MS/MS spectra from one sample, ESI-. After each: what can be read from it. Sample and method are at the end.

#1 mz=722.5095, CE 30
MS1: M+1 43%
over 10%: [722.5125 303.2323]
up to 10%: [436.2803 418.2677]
Ion C41H73NO7P-, likely [M-H]- of C41H74NO7P; structure open. Confidence 0.98. tR 56 s.
Peak assignments: 303.2323 C20H31O2-; 436.2803 C21H43NO6P-; 722.5125 C41H73NO7P- (precursor)

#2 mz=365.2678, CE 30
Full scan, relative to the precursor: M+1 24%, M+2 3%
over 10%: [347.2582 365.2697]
Ion C22H37O4-, likely [M-H]- of C22H38O4; structure open. Likely class: Fatty Acyls. Confidence 0.99. tR 89 s.
Peak assignments: 347.2582 C22H35O3- (H2O lost); 365.2697 C22H37O4- (precursor)

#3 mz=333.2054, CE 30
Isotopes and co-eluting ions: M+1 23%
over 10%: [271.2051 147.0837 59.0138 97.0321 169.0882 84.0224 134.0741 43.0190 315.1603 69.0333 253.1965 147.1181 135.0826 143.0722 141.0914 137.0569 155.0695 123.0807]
Ion C20H29O4-, likely [M-H]- of C20H30O4; structure open. Confidence 0.96. tR 64 s.
Peak assignments: 43.0190 C2H3O-; 59.0138 C2H3O2-; 123.0807 C8H11O-; 134.0741 C9H10O-•; 141.0914 C8H13O2- (C12H16O2 lost); 147.1181 C11H15- (C9H14O4 lost); 253.1965 C19H25- (CH4O4 lost); 271.2051 C19H27O- (CH2O3 lost)

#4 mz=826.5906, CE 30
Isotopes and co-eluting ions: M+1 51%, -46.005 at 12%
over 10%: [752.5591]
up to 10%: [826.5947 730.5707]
Composition C46H85NO9P-; not identified further. Likely class: Glycerophospholipids. Confidence 0.98. tR 58 s.
Peak assignments: 730.5707 C41H81NO7P- (C5H4O2 lost); 752.5591 C43H79NO7P- (C3H6O2 lost); 826.5947 C46H85NO9P- (precursor)

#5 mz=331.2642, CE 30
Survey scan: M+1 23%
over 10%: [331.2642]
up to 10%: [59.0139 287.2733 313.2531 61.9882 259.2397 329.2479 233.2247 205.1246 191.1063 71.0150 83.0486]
Composition C22H35O2-; not identified further. Confidence 1.00. tR 47 s.
Peak assignments: 59.0139 C2H3O2-; 191.1063 C12H15O2- (C10H20 lost); 287.2733 C21H35- (CO2 lost); 313.2531 C22H33O- (H2O lost); 331.2642 C22H35O2- (precursor)

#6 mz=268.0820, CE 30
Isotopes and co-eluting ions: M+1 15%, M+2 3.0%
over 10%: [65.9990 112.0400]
Tentative composition C12H14NO6-. Another ion of the same compound would help confirm this. Confidence 0.65. tR 44 s.
Peak assignments: 65.9990 C3NO-; 112.0400 C5H6NO2- (C7H8O4 lost)

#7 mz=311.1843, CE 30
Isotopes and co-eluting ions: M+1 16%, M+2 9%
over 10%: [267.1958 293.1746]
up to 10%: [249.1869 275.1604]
Ion C17H27O5-, likely [M-H]- of C17H28O5; structure open. Confidence 0.98. tR 63 s.
Peak assignments: 249.1869 C16H25O2- (CH2O3 lost); 267.1958 C16H27O3- (CO2 lost); 293.1746 C17H25O4- (H2O lost)
Structure candidates for C17H28O5 [M-H]-, most likely first: 11-(2-hydroxy-3,4-dimethyl-5-oxofuran-2-yl)undecanoic acid, CC1=C(C)C(O)(CCCCCCCCCCC(=O)O)OC1=O: 35%; not listed: 65%

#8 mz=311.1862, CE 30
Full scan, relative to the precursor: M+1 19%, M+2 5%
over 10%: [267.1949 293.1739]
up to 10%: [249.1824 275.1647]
Ion C17H27O5-, likely [M-H]- of C17H28O5; structure open. Confidence 0.98. tR 71 s.
Peak assignments: 267.1949 C16H27O3- (CO2 lost); 275.1647 C17H23O3- (2 H2O lost); 293.1739 C17H25O4- (H2O lost)
Structure candidates for C17H28O5 [M-H]-, most likely first: 11-(2-hydroxy-3,4-dimethyl-5-oxofuran-2-yl)undecanoic acid, CC1=C(C)C(O)(CCCCCCCCCCC(=O)O)OC1=O: 35%; not listed: 65%

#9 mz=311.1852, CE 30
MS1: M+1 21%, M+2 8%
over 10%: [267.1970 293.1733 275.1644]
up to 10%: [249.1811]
Ion C17H27O5-, likely [M-H]- of C17H28O5; structure open. Confidence 0.98. tR 69 s.
Peak assignments: 267.1970 C16H27O3- (CO2 lost); 275.1644 C17H23O3- (2 H2O lost)
Structure candidates for C17H28O5 [M-H]-, most likely first: 11-(2-hydroxy-3,4-dimethyl-5-oxofuran-2-yl)undecanoic acid, CC1=C(C)C(O)(CCCCCCCCCCC(=O)O)OC1=O: 35%; not listed: 65%

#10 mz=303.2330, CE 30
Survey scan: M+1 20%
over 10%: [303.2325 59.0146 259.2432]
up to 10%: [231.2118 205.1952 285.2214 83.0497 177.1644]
[M-H]- of C20H32O2. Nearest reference: FA 20:4; the fit is partial. Double-bond position and branching are not determined. tR 48 s.
Peak assignments: 59.0146 C2H3O2-; 83.0497 C5H7O-; 177.1644 C13H21- (C7H10O2 lost); 205.1952 C15H25- (C5H6O2 lost); 231.2118 C17H27- (C3H4O2 lost); 259.2432 C19H31- (CO2 lost); 285.2214 C20H29O- (H2O lost); 303.2325 C20H31O2- (precursor)

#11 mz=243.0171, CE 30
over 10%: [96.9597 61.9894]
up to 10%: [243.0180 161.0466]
Composition C6H11O8S-; not identified further. Confidence 1.00. tR 91 s.
Peak assignments: 96.9597 HO4S- (C6H10O4 lost); 243.0180 C6H11O8S- (precursor)

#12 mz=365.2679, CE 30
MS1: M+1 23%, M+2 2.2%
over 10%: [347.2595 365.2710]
Ion C22H37O4-, likely [M-H]- of C22H38O4; structure open. Confidence 0.99. tR 55 s.
Peak assignments: 347.2595 C22H35O3- (H2O lost); 365.2710 C22H37O4- (precursor)

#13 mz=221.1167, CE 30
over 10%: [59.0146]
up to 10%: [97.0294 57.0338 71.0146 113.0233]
Composition C13H17O3-; not identified further. Confidence 1.00. tR 66 s.
Peak assignments: 57.0338 C3H5O- (C10H12O2 lost); 59.0146 C2H3O2- (C11H14O lost); 71.0146 C3H3O2- (C10H14O lost); 97.0294 C5H5O2- (C8H12O lost); 113.0233 C5H5O3- (C8H12 lost)

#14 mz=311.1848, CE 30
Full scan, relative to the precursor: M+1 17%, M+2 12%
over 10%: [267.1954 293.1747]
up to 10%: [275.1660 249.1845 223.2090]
Ion C17H27O5-, likely [M-H]- of C17H28O5; structure open. Confidence 0.98. tR 67 s.
Peak assignments: 249.1845 C16H25O2- (CH2O3 lost); 267.1954 C16H27O3- (CO2 lost); 275.1660 C17H23O3- (2 H2O lost); 293.1747 C17H25O4- (H2O lost)
Structure candidates for C17H28O5 [M-H]-, most likely first: 11-(2-hydroxy-3,4-dimethyl-5-oxofuran-2-yl)undecanoic acid, CC1=C(C)C(O)(CCCCCCCCCCC(=O)O)OC1=O: 35%; not listed: 65%

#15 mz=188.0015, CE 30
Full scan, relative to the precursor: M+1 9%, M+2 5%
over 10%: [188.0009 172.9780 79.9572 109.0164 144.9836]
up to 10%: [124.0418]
Composition C6H6NO4S-; not identified further. Confidence 1.00. tR 67 s.
Peak assignments: 109.0164 C5H3NO2-•; 144.9836 C4H3NO3S-•; 172.9780 C5H3NO4S-•; 188.0009 C6H6NO4S- (precursor)

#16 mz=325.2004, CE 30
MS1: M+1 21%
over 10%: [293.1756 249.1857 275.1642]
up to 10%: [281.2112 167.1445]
Composition C18H29O5-; not identified further. Confidence 1.00. tR 54 s.
Peak assignments: 167.1445 C11H19O- (C7H10O4 lost); 249.1857 C16H25O2- (C2H4O3 lost); 275.1642 C17H23O3- (CH6O2 lost); 281.2112 C17H29O3- (CO2 lost); 293.1756 C17H25O4- (CH4O lost)

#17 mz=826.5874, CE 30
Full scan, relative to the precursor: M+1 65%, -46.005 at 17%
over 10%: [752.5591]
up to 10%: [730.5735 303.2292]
Composition C46H85NO9P-; not identified further. Confidence 0.98. tR 60 s.
Peak assignments: 730.5735 C41H81NO7P- (C5H4O2 lost); 752.5591 C43H79NO7P- (C3H6O2 lost)

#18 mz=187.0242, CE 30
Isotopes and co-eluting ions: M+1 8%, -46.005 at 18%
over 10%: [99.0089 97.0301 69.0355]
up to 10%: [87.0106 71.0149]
Composition C7H7O6-; not identified further. Confidence 1.00. tR 80 s.
Peak assignments: 97.0301 C5H5O2- (C2H2O4 lost); 99.0089 C4H3O3- (C3H4O3 lost)

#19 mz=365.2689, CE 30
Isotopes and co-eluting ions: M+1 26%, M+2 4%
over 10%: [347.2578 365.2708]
Ion C22H37O4-, likely [M-H]- of C22H38O4; structure open. Confidence 0.99. tR 93 s.
Peak assignments: 347.2578 C22H35O3- (H2O lost); 365.2708 C22H37O4- (precursor)

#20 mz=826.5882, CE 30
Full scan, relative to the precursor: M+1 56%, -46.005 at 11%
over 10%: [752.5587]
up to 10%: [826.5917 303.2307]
Composition C46H85NO9P-; not identified further. Confidence 0.98. tR 62 s.
Peak assignments: 303.2307 C20H31O2-; 752.5587 C43H79NO7P- (C3H6O2 lost); 826.5917 C46H85NO9P- (precursor)

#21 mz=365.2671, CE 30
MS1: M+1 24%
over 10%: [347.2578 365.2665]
Ion C22H37O4-, likely [M-H]- of C22H38O4; structure open. Likely class: Fatty Acyls. Confidence 0.99. tR 87 s.
Peak assignments: 347.2578 C22H35O3- (H2O lost); 365.2665 C22H37O4- (precursor)

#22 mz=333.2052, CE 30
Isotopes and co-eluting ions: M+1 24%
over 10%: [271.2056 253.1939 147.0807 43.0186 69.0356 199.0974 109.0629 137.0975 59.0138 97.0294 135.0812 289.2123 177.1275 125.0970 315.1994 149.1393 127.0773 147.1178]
Ion C20H29O4-, likely [M-H]- of C20H30O4; structure open. Confidence 0.99. tR 62 s.
Peak assignments: 43.0186 C2H3O-; 59.0138 C2H3O2-; 97.0294 C5H5O2-; 125.0970 C8H13O-; 135.0812 C9H11O- (C11H18O3 lost); 137.0975 C9H13O- (C11H16O3 lost); 147.0807 C10H11O- (C10H18O3 lost); 147.1178 C11H15- (C9H14O4 lost); 177.1275 C12H17O- (C8H12O3 lost); 199.0974 C10H15O4- (C10H14 lost); 271.2056 C19H27O- (CH2O3 lost)

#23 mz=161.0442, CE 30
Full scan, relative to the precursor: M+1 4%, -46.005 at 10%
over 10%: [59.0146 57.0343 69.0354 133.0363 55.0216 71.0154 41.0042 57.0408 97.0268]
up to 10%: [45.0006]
Composition C6H9O5-; not identified further. Possibly formed in the source. Confidence 0.93. tR 46 s.
Peak assignments: 57.0343 C3H5O- (C3H4O4 lost); 59.0146 C2H3O2- (C4H6O3 lost); 69.0354 C4H5O- (C2H4O4 lost)

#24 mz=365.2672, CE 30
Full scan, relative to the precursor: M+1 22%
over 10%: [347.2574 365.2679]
Ion C22H37O4-, likely [M-H]- of C22H38O4; structure open. Confidence 0.99. tR 54 s.
Peak assignments: 347.2574 C22H35O3- (H2O lost); 365.2679 C22H37O4- (precursor)

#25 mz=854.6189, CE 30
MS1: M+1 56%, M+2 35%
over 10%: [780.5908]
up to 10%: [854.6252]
Ion C48H89NO9P-, likely [M+CH3COO]- of C46H86NO7P; structure open. Confidence 0.94. tR 62 s.
Peak assignments: 780.5908 C45H83NO7P- (C3H6O2 lost); 854.6252 C48H89NO9P- (precursor)

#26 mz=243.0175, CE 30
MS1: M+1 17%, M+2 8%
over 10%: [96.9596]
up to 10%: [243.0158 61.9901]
Ion C6H11O8S-, likely [M-H]- of C6H12O8S; structure open. Confidence 0.99. tR 94 s.
Peak assignments: 96.9596 HO4S- (C6H10O4 lost); 243.0158 C6H11O8S- (precursor)
Structure candidates for C6H12O8S [M-H]-, most likely first: CC1OC(OS(=O)(=O)O)C(O)C(O)C1O: 12%; CC1OC(O)C(O)C(OS(=O)(=O)O)C1O: 7%; [(2S)-3,4,5-trihydroxyoxan-2-yl]methyl hydrogen sulfate, O=S(=O)(O)OCC1OCC(O)C(O)C1O: 6%; CC(OS(=O)(=O)O)C(O)C(O)C(O)C=O: 5%; not listed: 70%

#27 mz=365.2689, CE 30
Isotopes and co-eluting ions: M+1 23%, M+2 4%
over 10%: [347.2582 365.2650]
Composition C22H37O4-; not identified further. Confidence 0.98. tR 92 s.
Peak assignments: 347.2582 C22H35O3- (H2O lost); 365.2650 C22H37O4- (precursor)

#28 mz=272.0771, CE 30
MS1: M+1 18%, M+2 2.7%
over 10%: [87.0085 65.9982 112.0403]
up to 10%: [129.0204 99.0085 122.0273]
Ion C11H14NO7-, likely [M-H]- of C11H15NO7; structure open. Confidence 0.71. tR 45 s.
Peak assignments: 65.9982 C3NO-; 87.0085 C3H3O3- (C8H11NO4 lost); 99.0085 C4H3O3- (C7H11NO4 lost); 112.0403 C5H6NO2- (C6H8O5 lost)

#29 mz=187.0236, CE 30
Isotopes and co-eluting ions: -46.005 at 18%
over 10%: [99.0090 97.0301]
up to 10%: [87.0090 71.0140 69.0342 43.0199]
Composition C7H7O6-; not identified further. Confidence 1.00. tR 81 s.
Peak assignments: 69.0342 C4H5O- (C3H2O5 lost); 71.0140 C3H3O2- (C4H4O4 lost); 87.0090 C3H3O3- (C4H4O3 lost); 97.0301 C5H5O2- (C2H2O4 lost); 99.0090 C4H3O3- (C3H4O3 lost)

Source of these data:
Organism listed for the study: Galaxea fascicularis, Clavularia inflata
Acquired on: ABI Sciex 6600 TripleTOF
Study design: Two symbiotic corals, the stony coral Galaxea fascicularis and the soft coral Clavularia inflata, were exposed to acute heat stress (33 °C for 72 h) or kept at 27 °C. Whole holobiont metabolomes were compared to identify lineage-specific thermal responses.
This injection: method: HILIC, negative mode; time: 72 h; treatment: heat stress (33 °C); material: whole coral holobiont
Data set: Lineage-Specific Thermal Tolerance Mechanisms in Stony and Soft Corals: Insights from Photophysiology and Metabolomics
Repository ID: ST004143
